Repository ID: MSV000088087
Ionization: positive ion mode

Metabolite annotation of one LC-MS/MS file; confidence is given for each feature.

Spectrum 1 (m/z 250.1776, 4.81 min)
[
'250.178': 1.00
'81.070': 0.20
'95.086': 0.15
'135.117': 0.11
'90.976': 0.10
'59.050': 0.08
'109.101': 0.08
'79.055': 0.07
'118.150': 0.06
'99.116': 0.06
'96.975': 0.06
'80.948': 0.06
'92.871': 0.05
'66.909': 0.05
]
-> Ion formula C13H25NNaO2+; adduct and structure open. Another ion of the same compound would help confirm this.
Fragment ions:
  250.178 C13H25NNaO2+ precursor
  135.117 C10H15+
  109.101 C8H13+
  99.116 C7H15+
  95.086 C7H11+
  81.070 C6H9+
  79.055 C6H7+
  59.050 C3H7O+

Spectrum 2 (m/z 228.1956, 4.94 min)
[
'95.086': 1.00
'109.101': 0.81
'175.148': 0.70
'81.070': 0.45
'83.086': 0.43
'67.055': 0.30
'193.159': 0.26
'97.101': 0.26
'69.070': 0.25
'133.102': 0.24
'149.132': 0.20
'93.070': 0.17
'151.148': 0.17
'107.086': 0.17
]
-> Ion formula C13H26NO2+; adduct and structure open. Likely class: Fatty Acyls.
Fragment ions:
  193.159 C13H21O+ (loss of H2O + NH3)
  175.148 C13H19+ (loss of 2 H2O + NH3)
  151.148 C11H19+ (loss of C2H7NO2)
  149.132 C11H17+ (loss of C2H9NO2)
  133.102 C10H13+ (loss of C3H13NO2)
  109.101 C8H13+
  107.086 C8H11+
  97.101 C7H13+
  95.086 C7H11+
  93.070 C7H9+
  83.086 C6H11+
  81.070 C6H9+
  69.070 C5H9+
  67.055 C5H7+

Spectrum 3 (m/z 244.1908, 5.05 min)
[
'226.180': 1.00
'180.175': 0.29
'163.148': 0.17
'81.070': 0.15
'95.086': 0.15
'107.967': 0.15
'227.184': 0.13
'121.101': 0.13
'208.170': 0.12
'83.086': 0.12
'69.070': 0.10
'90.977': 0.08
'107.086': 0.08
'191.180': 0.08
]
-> C13H26NO3+; most likely C13H25NO3 as [M+H]+. No structure assigned.
Fragment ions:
  226.180 C13H24NO2+ (loss of H2O)
  208.170 C13H22NO+ (loss of 2 H2O)
  180.175 C12H22N+ (loss of CH2O2 + H2O)
  163.148 C12H19+ (loss of CH7NO3)
  121.101 C9H13+
  107.086 C8H11+
  95.086 C7H11+
  83.086 C6H11+
  81.070 C6H9+
  69.070 C5H9+
Possible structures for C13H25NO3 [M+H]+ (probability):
  13-amino-13-oxotridecanoic acid, NC(=O)CCCCCCCCCCCC(=O)O (in silico) 0.21
  other 0.79

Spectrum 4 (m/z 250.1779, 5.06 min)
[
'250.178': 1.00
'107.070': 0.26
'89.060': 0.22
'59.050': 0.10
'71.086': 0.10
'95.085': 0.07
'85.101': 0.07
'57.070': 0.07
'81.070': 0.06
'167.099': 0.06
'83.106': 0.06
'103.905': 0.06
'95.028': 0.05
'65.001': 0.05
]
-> Ion formula C13H25NNaO2+; adduct and structure open. Another ion of the same compound would help confirm this.
Fragment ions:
  250.178 C13H25NNaO2+ precursor
  95.085 C7H11+
  85.101 C6H13+
  81.070 C6H9+
  71.086 C5H11+
  59.050 C3H7O+
  57.070 C4H9+

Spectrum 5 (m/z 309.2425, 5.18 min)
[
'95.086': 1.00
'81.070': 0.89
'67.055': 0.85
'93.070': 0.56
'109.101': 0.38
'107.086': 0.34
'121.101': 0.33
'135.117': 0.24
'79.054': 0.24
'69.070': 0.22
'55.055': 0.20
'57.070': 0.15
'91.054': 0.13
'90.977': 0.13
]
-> Ion formula C19H33O3+; adduct and structure open.
Fragment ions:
  135.117 C10H15+
  121.101 C9H13+
  109.101 C8H13+
  107.086 C8H11+
  95.086 C7H11+
  93.070 C7H9+
  91.054 C7H7+
  81.070 C6H9+
  79.054 C6H7+
  69.070 C5H9+
  67.055 C5H7+
  57.070 C4H9+
  55.055 C4H7+
Possible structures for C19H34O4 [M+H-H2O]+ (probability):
  Avocadyne Acetate, C#CCCCCCCCCCCCC(O)CC(O)COC(C)=O 0.11
  other 0.89

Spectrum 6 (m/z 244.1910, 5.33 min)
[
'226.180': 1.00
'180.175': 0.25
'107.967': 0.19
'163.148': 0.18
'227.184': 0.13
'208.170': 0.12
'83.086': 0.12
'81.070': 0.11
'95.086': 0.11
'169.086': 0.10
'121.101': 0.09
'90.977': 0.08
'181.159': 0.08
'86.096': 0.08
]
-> C13H26NO3+; most likely C13H25NO3 as [M+H]+. No structure assigned.
Fragment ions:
  226.180 C13H24NO2+ (loss of H2O)
  208.170 C13H22NO+ (loss of 2 H2O)
  181.159 C12H21O+ (loss of CH5NO2)
  180.175 C12H22N+ (loss of CH2O2 + H2O)
  163.148 C12H19+ (loss of CH7NO3)
  121.101 C9H13+
  95.086 C7H11+
  86.096 C5H12N+
  83.086 C6H11+
  81.070 C6H9+
Possible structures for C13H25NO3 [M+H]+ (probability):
  13-amino-13-oxotridecanoic acid, NC(=O)CCCCCCCCCCCC(=O)O (in silico) 0.21
  other 0.79

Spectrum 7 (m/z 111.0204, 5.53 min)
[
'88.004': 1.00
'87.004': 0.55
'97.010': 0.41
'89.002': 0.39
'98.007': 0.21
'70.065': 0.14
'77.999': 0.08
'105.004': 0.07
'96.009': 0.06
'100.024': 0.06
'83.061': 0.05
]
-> Unknown.

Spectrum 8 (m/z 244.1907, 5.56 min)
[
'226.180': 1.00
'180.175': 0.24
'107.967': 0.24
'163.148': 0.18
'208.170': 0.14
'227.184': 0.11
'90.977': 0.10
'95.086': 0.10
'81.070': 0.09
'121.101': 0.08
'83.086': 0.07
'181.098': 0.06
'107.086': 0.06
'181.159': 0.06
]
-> C13H26NO3+; most likely C13H25NO3 as [M+H]+. No structure assigned.
Fragment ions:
  226.180 C13H24NO2+ (loss of H2O)
  208.170 C13H22NO+ (loss of 2 H2O)
  181.159 C12H21O+ (loss of CH5NO2)
  180.175 C12H22N+ (loss of CH2O2 + H2O)
  163.148 C12H19+ (loss of CH7NO3)
  121.101 C9H13+
  107.086 C8H11+
  95.086 C7H11+
  83.086 C6H11+
  81.070 C6H9+
Possible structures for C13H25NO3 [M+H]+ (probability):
  13-amino-13-oxotridecanoic acid, NC(=O)CCCCCCCCCCCC(=O)O (in silico) 0.13
  N-Undecanoylglycine, CCCCCCCCCCC(=O)NCC(=O)O 0.05
  other 0.82

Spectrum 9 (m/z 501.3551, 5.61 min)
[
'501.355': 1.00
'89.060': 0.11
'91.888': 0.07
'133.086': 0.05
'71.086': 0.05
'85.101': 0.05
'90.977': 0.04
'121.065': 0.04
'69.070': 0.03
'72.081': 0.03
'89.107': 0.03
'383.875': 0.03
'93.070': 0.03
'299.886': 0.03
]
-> C29H50NaO5+; most likely C29H50O5 as [M+Na]+. No structure assigned. Another ion of the same compound would help confirm this.
Fragment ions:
  501.355 C29H50NaO5+ precursor
  121.065 C8H9O+
  93.070 C7H9+
  85.101 C6H13+
  71.086 C5H11+
  69.070 C5H9+

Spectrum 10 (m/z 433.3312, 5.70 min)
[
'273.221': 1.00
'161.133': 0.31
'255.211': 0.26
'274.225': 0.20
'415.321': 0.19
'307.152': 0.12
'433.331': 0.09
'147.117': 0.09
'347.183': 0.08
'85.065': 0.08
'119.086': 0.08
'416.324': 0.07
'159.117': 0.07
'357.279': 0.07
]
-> C27H45O4+; most likely C27H44O4 as [M+H]+. No structure assigned.
Fragment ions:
  433.331 C27H45O4+ precursor
  415.321 C27H43O3+ (loss of H2O)
  357.279 C24H37O2+ (loss of C3H8O2)
  273.221 C19H29O+
  255.211 C19H27+
  161.133 C12H17+
  159.117 C12H15+
  147.117 C11H15+
  119.086 C9H11+
  85.065 C5H9O+

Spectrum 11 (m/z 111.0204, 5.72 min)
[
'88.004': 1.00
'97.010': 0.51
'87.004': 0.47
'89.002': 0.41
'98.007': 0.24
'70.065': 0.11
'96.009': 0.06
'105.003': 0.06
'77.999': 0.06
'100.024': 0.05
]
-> Unknown.

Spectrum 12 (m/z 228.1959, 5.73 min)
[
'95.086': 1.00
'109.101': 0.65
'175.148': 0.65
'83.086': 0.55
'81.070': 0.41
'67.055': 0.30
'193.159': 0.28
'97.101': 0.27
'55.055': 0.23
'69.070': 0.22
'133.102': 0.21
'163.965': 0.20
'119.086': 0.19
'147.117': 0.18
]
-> Ion formula C13H26NO2+; adduct and structure open. Likely class: Fatty Acyls.
Fragment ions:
  193.159 C13H21O+ (loss of H2O + NH3)
  175.148 C13H19+ (loss of 2 H2O + NH3)
  147.117 C11H15+ (loss of C2H11NO2)
  133.102 C10H13+ (loss of C3H13NO2)
  119.086 C9H11+
  109.101 C8H13+
  97.101 C7H13+
  95.086 C7H11+
  83.086 C6H11+
  81.070 C6H9+
  69.070 C5H9+
  67.055 C5H7+
  55.055 C4H7+

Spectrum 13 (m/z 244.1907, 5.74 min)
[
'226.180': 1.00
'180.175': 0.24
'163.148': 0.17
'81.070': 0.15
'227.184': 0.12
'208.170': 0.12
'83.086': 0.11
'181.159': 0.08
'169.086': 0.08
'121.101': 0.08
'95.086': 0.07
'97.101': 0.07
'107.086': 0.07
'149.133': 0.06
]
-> C13H26NO3+; most likely C13H25NO3 as [M+H]+. No structure assigned.
Fragment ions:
  226.180 C13H24NO2+ (loss of H2O)
  208.170 C13H22NO+ (loss of 2 H2O)
  181.159 C12H21O+ (loss of CH5NO2)
  180.175 C12H22N+ (loss of CH2O2 + H2O)
  163.148 C12H19+ (loss of CH7NO3)
  149.133 C11H17+ (loss of C2H9NO3)
  121.101 C9H13+
  107.086 C8H11+
  97.101 C7H13+
  95.086 C7H11+
  83.086 C6H11+
  81.070 C6H9+
Possible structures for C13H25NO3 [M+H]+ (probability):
  13-amino-13-oxotridecanoic acid, NC(=O)CCCCCCCCCCCC(=O)O (in silico) 0.21
  other 0.79

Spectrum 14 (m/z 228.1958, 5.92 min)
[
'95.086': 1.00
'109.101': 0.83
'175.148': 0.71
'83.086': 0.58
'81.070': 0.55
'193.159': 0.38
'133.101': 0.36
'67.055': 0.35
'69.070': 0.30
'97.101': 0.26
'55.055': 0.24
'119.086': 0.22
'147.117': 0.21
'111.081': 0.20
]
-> Ion formula C13H26NO2+; adduct and structure open.
Fragment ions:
  193.159 C13H21O+ (loss of H2O + NH3)
  175.148 C13H19+ (loss of 2 H2O + NH3)
  147.117 C11H15+ (loss of C2H11NO2)
  133.101 C10H13+ (loss of C3H13NO2)
  119.086 C9H11+
  111.081 C7H11O+
  109.101 C8H13+
  97.101 C7H13+
  95.086 C7H11+
  83.086 C6H11+
  81.070 C6H9+
  69.070 C5H9+
  67.055 C5H7+
  55.055 C4H7+

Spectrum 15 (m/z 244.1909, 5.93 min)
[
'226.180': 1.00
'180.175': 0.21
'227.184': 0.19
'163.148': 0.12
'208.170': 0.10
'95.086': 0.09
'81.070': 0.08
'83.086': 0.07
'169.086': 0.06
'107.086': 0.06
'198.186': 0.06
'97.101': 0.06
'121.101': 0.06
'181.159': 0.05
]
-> C13H26NO3+; most likely C13H25NO3 as [M+H]+. No structure assigned.
Fragment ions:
  226.180 C13H24NO2+ (loss of H2O)
  208.170 C13H22NO+ (loss of 2 H2O)
  198.186 C12H24NO+ (loss of CH2O2)
  181.159 C12H21O+ (loss of CH5NO2)
  180.175 C12H22N+ (loss of CH2O2 + H2O)
  163.148 C12H19+ (loss of CH7NO3)
  121.101 C9H13+
  107.086 C8H11+
  97.101 C7H13+
  95.086 C7H11+
  83.086 C6H11+
  81.070 C6H9+
Possible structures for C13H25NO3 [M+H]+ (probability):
  13-amino-13-oxotridecanoic acid, NC(=O)CCCCCCCCCCCC(=O)O (in silico) 0.21
  other 0.79

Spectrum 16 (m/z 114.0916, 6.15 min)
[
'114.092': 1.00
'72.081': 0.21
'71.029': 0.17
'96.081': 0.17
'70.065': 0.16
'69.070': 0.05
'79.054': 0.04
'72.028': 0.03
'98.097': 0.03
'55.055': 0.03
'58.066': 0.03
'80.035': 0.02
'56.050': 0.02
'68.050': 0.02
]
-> Ion formula C6H12NO+; adduct and structure open.
Fragment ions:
  114.092 C6H12NO+ precursor
  96.081 C6H10N+ (loss of H2O)
  79.054 C6H7+ (loss of H2O + NH3)
  72.081 C4H10N+ (loss of C2H2O)
  70.065 C4H8N+ (loss of C2H4O)
  69.070 C5H9+ (loss of CH3NO)
  68.050 C4H6N+ (loss of C2H6O)
  58.066 C3H8N+ (loss of C3H4O)
  56.050 C3H6N+ (loss of C3H6O)
  55.055 C4H7+ (loss of C2H5NO)

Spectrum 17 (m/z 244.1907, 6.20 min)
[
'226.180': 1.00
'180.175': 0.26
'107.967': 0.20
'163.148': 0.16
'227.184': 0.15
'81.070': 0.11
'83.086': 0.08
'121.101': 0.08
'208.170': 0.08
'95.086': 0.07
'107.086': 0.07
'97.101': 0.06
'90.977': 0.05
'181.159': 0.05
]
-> C13H26NO3+; most likely C13H25NO3 as [M+H]+. No structure assigned.
Fragment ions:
  226.180 C13H24NO2+ (loss of H2O)
  208.170 C13H22NO+ (loss of 2 H2O)
  181.159 C12H21O+ (loss of CH5NO2)
  180.175 C12H22N+ (loss of CH2O2 + H2O)
  163.148 C12H19+ (loss of CH7NO3)
  121.101 C9H13+
  107.086 C8H11+
  97.101 C7H13+
  95.086 C7H11+
  83.086 C6H11+
  81.070 C6H9+
Possible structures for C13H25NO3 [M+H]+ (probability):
  13-amino-13-oxotridecanoic acid, NC(=O)CCCCCCCCCCCC(=O)O (in silico) 0.21
  other 0.79

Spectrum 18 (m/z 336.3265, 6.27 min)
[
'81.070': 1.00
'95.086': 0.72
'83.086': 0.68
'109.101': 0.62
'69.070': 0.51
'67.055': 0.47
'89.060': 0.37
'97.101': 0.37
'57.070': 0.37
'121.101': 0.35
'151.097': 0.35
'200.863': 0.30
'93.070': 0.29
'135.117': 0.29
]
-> Ion formula C22H42NO+; adduct and structure open.
Fragment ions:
  135.117 C10H15+
  121.101 C9H13+
  109.101 C8H13+
  97.101 C7H13+
  95.086 C7H11+
  93.070 C7H9+
  83.086 C6H11+
  81.070 C6H9+
  69.070 C5H9+
  67.055 C5H7+
  57.070 C4H9+

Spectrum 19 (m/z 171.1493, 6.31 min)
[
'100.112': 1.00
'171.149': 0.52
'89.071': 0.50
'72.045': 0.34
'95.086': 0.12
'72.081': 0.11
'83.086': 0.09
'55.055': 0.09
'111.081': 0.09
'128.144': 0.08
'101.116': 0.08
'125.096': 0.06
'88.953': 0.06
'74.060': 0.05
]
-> C9H19N2O+; most likely C9H18N2O as [M+H]+. No structure assigned.
Fragment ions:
  171.149 C9H19N2O+ precursor
  128.144 C8H18N+ (loss of HNCO)
  125.096 C8H13O+ (loss of CH6N2)
  111.081 C7H11O+ (loss of C2H8N2)
  100.112 C6H14N+ (loss of C3H5NO)
  95.086 C7H11+ (loss of C2H8N2O)
  89.071 C3H9N2O+ (loss of C6H10)
  83.086 C6H11+ (loss of C3H8N2O)
  74.060 C3H8NO+ (loss of C6H11N)
  72.081 C4H10N+ (loss of C5H9NO)
  72.045 C3H6NO+ (loss of C6H13N)
  55.055 C4H7+
Possible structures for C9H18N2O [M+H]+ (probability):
  3-amino-N-cyclohexylpropanamide, NCCC(=O)NC1CCCCC1 0.04
  1-Cyclohexyl-3-ethylurea, CCNC(=O)NC1CCCCC1 0.04
  2-amino-N-cyclohexylpropanamide, CC(N)C(=O)NC1CCCCC1 0.03
  other 0.89

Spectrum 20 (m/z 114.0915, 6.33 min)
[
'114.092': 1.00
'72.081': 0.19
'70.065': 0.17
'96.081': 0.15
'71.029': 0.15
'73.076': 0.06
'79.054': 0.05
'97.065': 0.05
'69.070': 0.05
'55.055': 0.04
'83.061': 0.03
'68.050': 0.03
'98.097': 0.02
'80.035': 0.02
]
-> Ion formula C6H12NO+; adduct and structure open.
Fragment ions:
  114.092 C6H12NO+ precursor
  97.065 C6H9O+ (loss of NH3)
  96.081 C6H10N+ (loss of H2O)
  79.054 C6H7+ (loss of H2O + NH3)
  72.081 C4H10N+ (loss of C2H2O)
  70.065 C4H8N+ (loss of C2H4O)
  69.070 C5H9+ (loss of CH3NO)
  68.050 C4H6N+ (loss of C2H6O)
  55.055 C4H7+ (loss of C2H5NO)

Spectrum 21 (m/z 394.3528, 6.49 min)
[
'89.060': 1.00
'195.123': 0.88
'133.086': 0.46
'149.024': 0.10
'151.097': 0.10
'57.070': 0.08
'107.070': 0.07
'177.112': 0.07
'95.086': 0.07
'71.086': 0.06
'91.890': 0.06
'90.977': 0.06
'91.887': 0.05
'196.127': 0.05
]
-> C21H48NO5+; most likely C21H44O5 as [M+NH4]+. No structure assigned.
Fragment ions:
  195.123 C8H19O5+
  151.097 C6H15O4+
  107.070 C4H11O3+
  95.086 C7H11+
  71.086 C5H11+
  57.070 C4H9+
Possible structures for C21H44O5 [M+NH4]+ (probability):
  2-[2-[2-(2-tridecoxyethoxy)ethoxy]ethoxy]ethanol, CCCCCCCCCCCCCOCCOCCOCCOCCO 0.13
  2-[2-[2-(2-tridecan-7-yloxyethoxy)ethoxy]ethoxy]ethanol, CCCCCCC(CCCCCC)OCCOCCOCCOCCO 0.06
  CCCCCCCCCCCC(C)OCCOCCOCCOCCO (in silico) 0.04
  other 0.77

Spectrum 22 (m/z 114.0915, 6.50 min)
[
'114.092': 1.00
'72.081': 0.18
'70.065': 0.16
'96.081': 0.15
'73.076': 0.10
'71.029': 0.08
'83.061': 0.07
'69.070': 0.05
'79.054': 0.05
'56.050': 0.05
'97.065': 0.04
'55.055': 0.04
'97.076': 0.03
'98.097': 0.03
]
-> Ion formula C6H12NO+; adduct and structure open.
Fragment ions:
  114.092 C6H12NO+ precursor
  97.065 C6H9O+ (loss of NH3)
  96.081 C6H10N+ (loss of H2O)
  79.054 C6H7+ (loss of H2O + NH3)
  72.081 C4H10N+ (loss of C2H2O)
  70.065 C4H8N+ (loss of C2H4O)
  69.070 C5H9+ (loss of CH3NO)
  56.050 C3H6N+ (loss of C3H6O)
  55.055 C4H7+ (loss of C2H5NO)

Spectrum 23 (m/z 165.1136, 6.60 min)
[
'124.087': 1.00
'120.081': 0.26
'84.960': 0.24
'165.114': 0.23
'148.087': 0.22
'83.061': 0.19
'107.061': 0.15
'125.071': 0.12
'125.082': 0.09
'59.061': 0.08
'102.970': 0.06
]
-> Ion formula C8H13N4+; adduct and structure open.
Fragment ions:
  165.114 C8H13N4+ precursor
  148.087 C8H10N3+ (loss of NH3)
  125.082 C5H9N4+ (loss of C3H4)
  124.087 C6H10N3+ (loss of C2H3N)
  107.061 C6H7N2+ (loss of C2H6N2)
  83.061 C4H7N2+ (loss of C4H6N2)
  59.061 C2H7N2+

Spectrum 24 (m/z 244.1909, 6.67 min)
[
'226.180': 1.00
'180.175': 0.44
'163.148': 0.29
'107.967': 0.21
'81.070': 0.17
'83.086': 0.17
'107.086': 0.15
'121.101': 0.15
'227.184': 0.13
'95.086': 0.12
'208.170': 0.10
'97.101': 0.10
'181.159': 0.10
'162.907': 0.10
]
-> C13H26NO3+; most likely C13H25NO3 as [M+H]+. No structure assigned.
Fragment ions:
  226.180 C13H24NO2+ (loss of H2O)
  208.170 C13H22NO+ (loss of 2 H2O)
  181.159 C12H21O+ (loss of CH5NO2)
  180.175 C12H22N+ (loss of CH2O2 + H2O)
  163.148 C12H19+ (loss of CH7NO3)
  121.101 C9H13+
  107.086 C8H11+
  97.101 C7H13+
  95.086 C7H11+
  83.086 C6H11+
  81.070 C6H9+
Possible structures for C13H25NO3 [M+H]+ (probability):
  13-amino-13-oxotridecanoic acid, NC(=O)CCCCCCCCCCCC(=O)O (in silico) 0.21
  other 0.79

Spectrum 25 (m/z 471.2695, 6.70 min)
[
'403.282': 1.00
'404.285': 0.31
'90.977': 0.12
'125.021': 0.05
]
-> Unassigned.

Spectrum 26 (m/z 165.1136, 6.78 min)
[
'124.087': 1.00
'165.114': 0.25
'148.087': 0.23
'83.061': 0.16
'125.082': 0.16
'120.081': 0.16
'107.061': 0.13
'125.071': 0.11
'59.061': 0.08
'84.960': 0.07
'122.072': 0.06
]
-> Ion formula C8H13N4+; adduct and structure open.
Fragment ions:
  165.114 C8H13N4+ precursor
  148.087 C8H10N3+ (loss of NH3)
  125.082 C5H9N4+ (loss of C3H4)
  124.087 C6H10N3+ (loss of C2H3N)
  122.072 C6H8N3+ (loss of C2H5N)
  107.061 C6H7N2+ (loss of C2H6N2)
  83.061 C4H7N2+ (loss of C4H6N2)
  59.061 C2H7N2+

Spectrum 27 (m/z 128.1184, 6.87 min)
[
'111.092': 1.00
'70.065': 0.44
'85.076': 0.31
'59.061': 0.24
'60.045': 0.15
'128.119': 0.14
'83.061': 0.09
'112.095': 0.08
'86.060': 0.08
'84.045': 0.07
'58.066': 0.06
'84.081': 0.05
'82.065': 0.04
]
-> Ion formula C6H14N3+; adduct and structure open.
Fragment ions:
  128.119 C6H14N3+ precursor
  111.092 C6H11N2+ (loss of NH3)
  85.076 C4H9N2+ (loss of C2H5N)
  84.081 C5H10N+ (loss of CH4N2)
  83.061 C4H7N2+ (loss of C2H7N)
  82.065 C5H8N+ (loss of CH6N2)
  70.065 C4H8N+ (loss of C2H6N2)
  59.061 C2H7N2+ (loss of C4H7N)
  58.066 C3H8N+ (loss of C3H6N2)
Possible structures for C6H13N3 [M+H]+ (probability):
  2-(2-methyl-4,5-dihydroimidazol-1-yl)ethanamine, CC1=NCCN1CCN 0.10
  other 0.90

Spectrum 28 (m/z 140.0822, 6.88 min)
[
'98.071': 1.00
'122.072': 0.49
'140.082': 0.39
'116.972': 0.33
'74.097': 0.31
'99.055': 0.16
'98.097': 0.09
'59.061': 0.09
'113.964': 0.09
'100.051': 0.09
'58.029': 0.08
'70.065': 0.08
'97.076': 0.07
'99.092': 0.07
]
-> C6H10N3O+; most likely C6H9N3O as [M+H]+. No structure assigned.
Fragment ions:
  140.082 C6H10N3O+ precursor
  122.072 C6H8N3+ (loss of H2O)
  100.051 C3H6N3O+ (loss of C3H4)
  99.055 C4H7N2O+ (loss of C2H3N)
  98.071 C4H8N3+ (loss of C2H2O)
  97.076 C5H9N2+ (loss of HNCO)
  70.065 C4H8N+ (loss of C2H2N2O)
  59.061 C2H7N2+ (loss of C4H3NO)
  58.029 C2H4NO+ (loss of C4H6N2)

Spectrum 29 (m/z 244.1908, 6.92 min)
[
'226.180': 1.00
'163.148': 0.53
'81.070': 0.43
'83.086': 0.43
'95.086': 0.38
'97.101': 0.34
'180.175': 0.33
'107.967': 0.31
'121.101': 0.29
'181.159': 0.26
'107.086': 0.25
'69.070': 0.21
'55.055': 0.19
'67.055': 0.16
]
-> Ion formula C13H26NO3+; adduct and structure open.
Fragment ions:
  226.180 C13H24NO2+ (loss of H2O)
  181.159 C12H21O+ (loss of CH5NO2)
  180.175 C12H22N+ (loss of CH2O2 + H2O)
  163.148 C12H19+ (loss of CH7NO3)
  121.101 C9H13+
  107.086 C8H11+
  97.101 C7H13+
  95.086 C7H11+
  83.086 C6H11+
  81.070 C6H9+
  69.070 C5H9+
  67.055 C5H7+
  55.055 C4H7+

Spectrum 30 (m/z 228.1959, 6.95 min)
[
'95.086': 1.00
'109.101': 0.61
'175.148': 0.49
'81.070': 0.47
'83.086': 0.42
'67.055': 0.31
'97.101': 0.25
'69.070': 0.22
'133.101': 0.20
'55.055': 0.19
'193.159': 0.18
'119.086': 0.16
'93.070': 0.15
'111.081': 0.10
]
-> Ion formula C13H26NO2+; adduct and structure open.
Fragment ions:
  193.159 C13H21O+ (loss of H2O + NH3)
  175.148 C13H19+ (loss of 2 H2O + NH3)
  133.101 C10H13+ (loss of C3H13NO2)
  119.086 C9H11+
  111.081 C7H11O+
  109.101 C8H13+
  97.101 C7H13+
  95.086 C7H11+
  93.070 C7H9+
  83.086 C6H11+
  81.070 C6H9+
  69.070 C5H9+
  67.055 C5H7+
  55.055 C4H7+

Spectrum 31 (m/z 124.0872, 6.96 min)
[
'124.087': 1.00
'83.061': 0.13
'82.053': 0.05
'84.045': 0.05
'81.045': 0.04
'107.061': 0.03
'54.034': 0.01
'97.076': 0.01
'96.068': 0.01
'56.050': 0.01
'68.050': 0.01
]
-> Ion formula C6H10N3+; adduct and structure open.
Fragment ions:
  124.087 C6H10N3+ precursor
  107.061 C6H7N2+ (loss of NH3)
  97.076 C5H9N2+ (loss of HCN)
  83.061 C4H7N2+ (loss of C2H3N)
  81.045 C4H5N2+ (loss of C2H5N)
  68.050 C4H6N+ (loss of C2H4N2)
  56.050 C3H6N+ (loss of C3H4N2)
  54.034 C3H4N+ (loss of C3H6N2)

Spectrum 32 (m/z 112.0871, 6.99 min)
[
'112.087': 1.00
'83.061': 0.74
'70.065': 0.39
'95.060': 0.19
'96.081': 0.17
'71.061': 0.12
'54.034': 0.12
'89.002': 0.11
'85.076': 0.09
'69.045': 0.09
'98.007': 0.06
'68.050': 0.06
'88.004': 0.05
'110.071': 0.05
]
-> C5H10N3+; most likely C5H9N3 as [M+H]+. No structure assigned.
Fragment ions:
  112.087 C5H10N3+ precursor
  95.060 C5H7N2+ (loss of NH3)
  85.076 C4H9N2+ (loss of HCN)
  83.061 C4H7N2+ (loss of CH3N)
  71.061 C3H7N2+ (loss of C2H3N)
  70.065 C4H8N+ (loss of CH2N2)
  69.045 C3H5N2+ (loss of C2H5N)
  68.050 C4H6N+ (loss of CH4N2)
  54.034 C3H4N+ (loss of C2H6N2)

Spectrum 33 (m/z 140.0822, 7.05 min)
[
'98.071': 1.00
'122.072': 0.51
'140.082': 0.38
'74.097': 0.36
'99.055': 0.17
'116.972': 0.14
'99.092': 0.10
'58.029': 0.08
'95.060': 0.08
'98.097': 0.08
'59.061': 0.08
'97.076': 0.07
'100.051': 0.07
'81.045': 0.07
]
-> C6H10N3O+; most likely C6H9N3O as [M+H]+. No structure assigned.
Fragment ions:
  140.082 C6H10N3O+ precursor
  122.072 C6H8N3+ (loss of H2O)
  100.051 C3H6N3O+ (loss of C3H4)
  99.055 C4H7N2O+ (loss of C2H3N)
  98.071 C4H8N3+ (loss of C2H2O)
  97.076 C5H9N2+ (loss of HNCO)
  95.060 C5H7N2+ (loss of CH3NO)
  81.045 C4H5N2+ (loss of C2H5NO)
  59.061 C2H7N2+ (loss of C4H3NO)
  58.029 C2H4NO+ (loss of C4H6N2)
